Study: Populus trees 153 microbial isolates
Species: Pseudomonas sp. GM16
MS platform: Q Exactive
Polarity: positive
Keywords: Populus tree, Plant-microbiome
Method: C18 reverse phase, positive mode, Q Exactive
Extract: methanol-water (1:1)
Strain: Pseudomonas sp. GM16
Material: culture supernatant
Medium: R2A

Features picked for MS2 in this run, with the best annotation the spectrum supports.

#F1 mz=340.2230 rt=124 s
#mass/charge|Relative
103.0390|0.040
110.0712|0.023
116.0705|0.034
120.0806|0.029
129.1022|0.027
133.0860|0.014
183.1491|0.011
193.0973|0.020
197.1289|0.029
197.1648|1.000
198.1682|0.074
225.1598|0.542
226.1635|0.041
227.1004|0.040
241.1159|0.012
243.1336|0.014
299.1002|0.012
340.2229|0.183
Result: C17H30N3O4+; most likely C17H29N3O4 as [M+H]+. No structure assigned. Estimated probability 0.93.
Peak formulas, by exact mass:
m/z 103.0390 C4H7O3+
m/z 197.1648 C11H21N2O+
m/z 225.1598 C12H21N2O2+
m/z 340.2229 C17H30N3O4+ precursor

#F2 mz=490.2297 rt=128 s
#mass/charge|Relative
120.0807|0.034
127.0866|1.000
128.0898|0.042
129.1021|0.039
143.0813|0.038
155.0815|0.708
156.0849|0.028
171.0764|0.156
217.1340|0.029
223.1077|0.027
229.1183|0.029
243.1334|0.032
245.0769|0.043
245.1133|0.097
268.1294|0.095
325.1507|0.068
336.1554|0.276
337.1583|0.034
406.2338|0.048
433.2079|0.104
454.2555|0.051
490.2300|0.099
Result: C23H32N5O7+; most likely C23H31N5O7 as [M+H]+. No structure assigned. Likely class: Polypeptides. Estimated probability 0.99.
Peak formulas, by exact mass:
m/z 127.0866 C6H11N2O+
m/z 155.0815 C7H11N2O2+
m/z 171.0764 C7H11N2O3+
m/z 245.0769 C9H13N2O6+
m/z 245.1133 C10H17N2O5+
m/z 268.1294 C12H18N3O4+
m/z 325.1507 C14H21N4O5+
m/z 336.1554 C16H22N3O5+
m/z 406.2338 C21H32N3O5+
m/z 433.2079 C21H29N4O6+
m/z 490.2300 C23H32N5O7+ precursor
Possible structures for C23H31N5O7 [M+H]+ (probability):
NCC(=O)N1CCCC1C(=O)N1CC(O)CC1C(=O)NCC(=O)NC(Cc1ccccc1)C(=O)O (in silico): 0.19
none of these: 0.81

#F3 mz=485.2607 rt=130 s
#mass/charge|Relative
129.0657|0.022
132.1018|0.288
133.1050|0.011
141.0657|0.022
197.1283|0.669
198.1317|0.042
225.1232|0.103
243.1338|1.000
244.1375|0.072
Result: Ion formula C22H37N4O8+; adduct and structure open. Estimated probability 0.98.
Peak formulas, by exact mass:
m/z 132.1018 C6H14NO2+
m/z 197.1283 C10H17N2O2+
m/z 225.1232 C11H17N2O3+
m/z 243.1338 C11H19N2O4+
